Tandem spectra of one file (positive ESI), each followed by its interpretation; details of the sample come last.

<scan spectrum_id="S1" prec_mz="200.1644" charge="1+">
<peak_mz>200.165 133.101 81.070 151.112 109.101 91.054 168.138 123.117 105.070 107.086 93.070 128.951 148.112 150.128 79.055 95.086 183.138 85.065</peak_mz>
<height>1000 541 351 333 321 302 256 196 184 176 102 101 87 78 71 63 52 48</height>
<label>"precursor" "C10H13+ loss of CH9NO2" "C6H9+" "C10H15O+ loss of CH7NO" "C8H13+ loss of C3H9NO2" "C7H7+" "C10H18NO+ loss of CH4O" "C9H15+ loss of C2H7NO2" "C8H9+ loss of C3H13NO2" "C8H11+ loss of C3H11NO2" "C7H9+" "" "C10H14N+ loss of CH8O2" "C10H16N+ loss of CH6O2" "C6H7+" "C7H11+" "C11H19O2+ loss of NH3" "C5H9O+"</label>
</scan>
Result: Composition C11H22NO2+; not identified further. RT = 411 s

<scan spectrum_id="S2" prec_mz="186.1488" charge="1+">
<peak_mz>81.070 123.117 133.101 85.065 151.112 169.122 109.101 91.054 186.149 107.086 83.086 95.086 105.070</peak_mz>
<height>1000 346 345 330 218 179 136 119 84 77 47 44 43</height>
<label>"C6H9+" "C9H15+ loss of CH5NO2" "C10H13+ loss of 2 H2O + NH3" "C5H9O+" "C10H15O+ loss of H2O + NH3" "C10H17O2+ loss of NH3" "C8H13+ loss of C2H7NO2" "C7H7+ loss of C3H13NO2" "precursor" "C8H11+ loss of C2H9NO2" "C6H11+" "C7H11+ loss of C3H9NO2" "C8H9+ loss of C2H11NO2"</label>
</scan>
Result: Composition C10H20NO2+; not identified further. RT = 411 s

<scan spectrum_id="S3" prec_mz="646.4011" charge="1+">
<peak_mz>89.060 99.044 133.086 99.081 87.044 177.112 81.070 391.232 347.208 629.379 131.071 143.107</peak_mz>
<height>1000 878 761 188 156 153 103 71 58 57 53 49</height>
<label>"C4H9O2+" "C5H7O2+" "C6H13O3+" "C6H11O+" "C4H7O2+" "C8H17O4+" "C6H9+" "" "" "" "C6H11O3+" "C8H15O2+"</label>
</scan>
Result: Ion C29H60NO14+, likely [M+NH4]+ of C29H56O14; structure open. Class: Carboxylic acids and derivatives. RT = 411 s.
Possible structures for C29H56O14 [M+NH4]+ (probability): 0.21 C#CCOCCOCCOCCOCCOCCOCCOCCOCCOCCOCCOCCOCCOCCO; 0.79 not listed

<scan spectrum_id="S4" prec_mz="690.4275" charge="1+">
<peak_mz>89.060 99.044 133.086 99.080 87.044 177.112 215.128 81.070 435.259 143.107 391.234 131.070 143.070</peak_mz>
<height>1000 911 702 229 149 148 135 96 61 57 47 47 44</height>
<label>"C4H9O2+" "C5H7O2+" "C6H13O3+" "C6H11O+" "C4H7O2+" "C8H17O4+" "C11H19O4+" "C6H9+" "" "C8H15O2+" "" "C6H11O3+" "C7H11O3+"</label>
</scan>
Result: Ion C31H64NO15+, likely [M+NH4]+ of C31H60O15; structure open. Class: Organooxygen compounds. RT = 416 s.
Possible structures for C31H60O15 [M+NH4]+ (probability): 0.19 C#CCOCCOCCOCCOCCOCCOCCOCCOCCOCCOCCOCCOCCOCCOCCO; 0.06 C=CC(=O)OCCOCCOCCOCCOCCOCCOCCOCCOCCOCCOCCOCCOCCOCC; 0.75 not listed

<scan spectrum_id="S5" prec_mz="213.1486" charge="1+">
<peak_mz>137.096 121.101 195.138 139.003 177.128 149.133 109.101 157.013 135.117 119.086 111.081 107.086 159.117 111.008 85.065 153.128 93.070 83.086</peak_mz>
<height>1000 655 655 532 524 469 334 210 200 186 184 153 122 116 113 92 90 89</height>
<label>"C9H13O+ loss of C3H8O2" "C9H13+ loss of C3H8O3" "C12H19O2+ loss of H2O" "" "C12H17O+ loss of 2 H2O" "C11H17+ loss of CH2O2 + H2O" "C8H13+" "" "C10H15+ loss of C2H6O3" "C9H11+ loss of C3H10O3" "C7H11O+" "C8H11+" "C12H15+ loss of 3 H2O" "" "C5H9O+" "C10H17O+ loss of C2H4O2" "C7H9+" "C6H11+"</label>
</scan>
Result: Composition C12H21O3+; not identified further. RT = 418 s

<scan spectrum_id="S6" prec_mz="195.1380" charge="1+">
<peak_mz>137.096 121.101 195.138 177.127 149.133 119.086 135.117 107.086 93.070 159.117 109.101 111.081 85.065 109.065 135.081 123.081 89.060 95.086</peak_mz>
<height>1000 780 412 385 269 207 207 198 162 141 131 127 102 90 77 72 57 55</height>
<label>"C9H13O+ loss of C3H6O" "C9H13+ loss of C3H6O2" "precursor" "C12H17O+ loss of H2O" "C11H17+ loss of CH2O2" "C9H11+ loss of C3H8O2" "C10H15+ loss of C2H4O2" "C8H11+ loss of C4H8O2" "C7H9+" "C12H15+ loss of 2 H2O" "C8H13+ loss of C4H6O2" "C7H11O+ loss of C5H8O" "C5H9O+" "C7H9O+ loss of C5H10O" "C9H11O+ loss of C3H8O" "C8H11O+ loss of C4H8O" "" "C7H11+"</label>
</scan>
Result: Composition C12H19O2+; not identified further. Co-elutes with S5, which gives this ion as a fragment: possibly formed in the source. RT = 418 s

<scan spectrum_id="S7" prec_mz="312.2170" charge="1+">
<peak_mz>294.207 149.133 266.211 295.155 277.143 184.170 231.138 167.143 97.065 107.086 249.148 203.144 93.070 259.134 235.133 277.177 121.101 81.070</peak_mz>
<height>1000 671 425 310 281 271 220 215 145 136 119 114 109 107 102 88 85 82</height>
<label>"C17H28NO3+ loss of H2O" "C11H17+" "C16H28NO2+ loss of CH2O2" "" "" "C11H22NO+" "C15H19O2+ loss of C2H11NO2" "C11H19O+" "C6H9O+" "C8H11+" "C15H21O3+ loss of C2H9NO" "C14H19O+" "C7H9+" "" "C14H19O3+ loss of C3H11NO" "" "C9H13+" "C6H9+"</label>
</scan>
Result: Composition C17H30NO4+; not identified further. RT = 419 s

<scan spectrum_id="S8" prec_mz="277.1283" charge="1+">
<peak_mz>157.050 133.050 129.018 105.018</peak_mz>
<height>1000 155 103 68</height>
<label>"C7H9O4+" "C5H9O4+" "C5H5O4+" "C3H5O4+"</label>
</scan>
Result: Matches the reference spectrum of Triethyl citrate. Formula C12H20O7, ion [M+H]+, structure CCOC(=O)CC(O)(CC(=O)OCC)C(=O)OCC. RT = 420 s

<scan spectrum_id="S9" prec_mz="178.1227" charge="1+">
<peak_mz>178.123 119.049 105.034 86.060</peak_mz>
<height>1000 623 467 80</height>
<label>"precursor" "C8H7O+ loss of C3H9N" "C7H5O+ loss of C4H11N" "C4H8NO+ loss of C7H8"</label>
</scan>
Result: Ion C11H16NO+, likely [M+H]+ of C11H15NO; structure open. Class: Benzene and substituted derivatives. RT = 421 s

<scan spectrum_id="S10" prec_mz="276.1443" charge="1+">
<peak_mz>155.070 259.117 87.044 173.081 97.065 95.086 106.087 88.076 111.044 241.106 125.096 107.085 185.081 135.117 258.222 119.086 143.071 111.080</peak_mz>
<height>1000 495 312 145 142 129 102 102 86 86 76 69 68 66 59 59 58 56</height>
<label>"C8H11O3+" "C12H19O6+ loss of NH3" "C4H7O2+" "C8H13O4+" "C6H9O+" "C7H11+" "" "" "C6H7O2+" "" "C8H13O+" "C8H11+" "C9H13O4+ loss of C3H9NO2" "C10H15+" "" "C9H11+" "C7H11O3+" "C7H11O+"</label>
</scan>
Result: Composition C12H22NO6+; not identified further. RT = 422 s

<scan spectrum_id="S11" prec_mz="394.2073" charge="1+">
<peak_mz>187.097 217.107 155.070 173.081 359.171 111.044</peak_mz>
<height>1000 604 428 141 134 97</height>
<label>"C9H15O4+" "C10H17O5+" "C8H11O3+" "C8H13O4+" "C17H27O8+ loss of H2O + NH3" "C6H7O2+"</label>
</scan>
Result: Ion C17H32NO9+, likely [M+NH4]+ of C17H28O9; structure open. Class: Carboxylic acids and derivatives. RT = 424 s.
Possible structures for C17H28O9 [M+NH4]+ (probability): 0.14 COC(=O)CCCCC(=O)OCCOCCOC(=O)CCCCC(=O)O (in silico); 0.86 not listed

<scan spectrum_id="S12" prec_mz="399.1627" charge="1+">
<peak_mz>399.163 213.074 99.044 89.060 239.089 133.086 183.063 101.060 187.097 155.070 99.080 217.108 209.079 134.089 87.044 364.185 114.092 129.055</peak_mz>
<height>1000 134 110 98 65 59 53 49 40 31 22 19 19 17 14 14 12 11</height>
<label>"precursor" "C8H14NaO5+" "C5H7O2+" "C4H9O2+" "C10H16NaO5+" "C6H13O3+" "C7H12NaO4+" "C5H9O2+" "C9H15O4+" "C8H11O3+" "C6H11O+" "C10H17O5+" "C9H14NaO4+" "" "C4H7O2+" "" "" "C6H9O3+"</label>
</scan>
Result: Ion C17H28NaO9+, likely [M+Na]+ of C17H28O9; structure open. RT = 425 s

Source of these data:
Source given for the study: environmental samples
MS platform: Q Exactive
Setting: coral reef
Material: reef water dissolved organic matter
Title: Moorea2021 Diel PearlJam Recharge
Keywords: Coral reefs, DOM
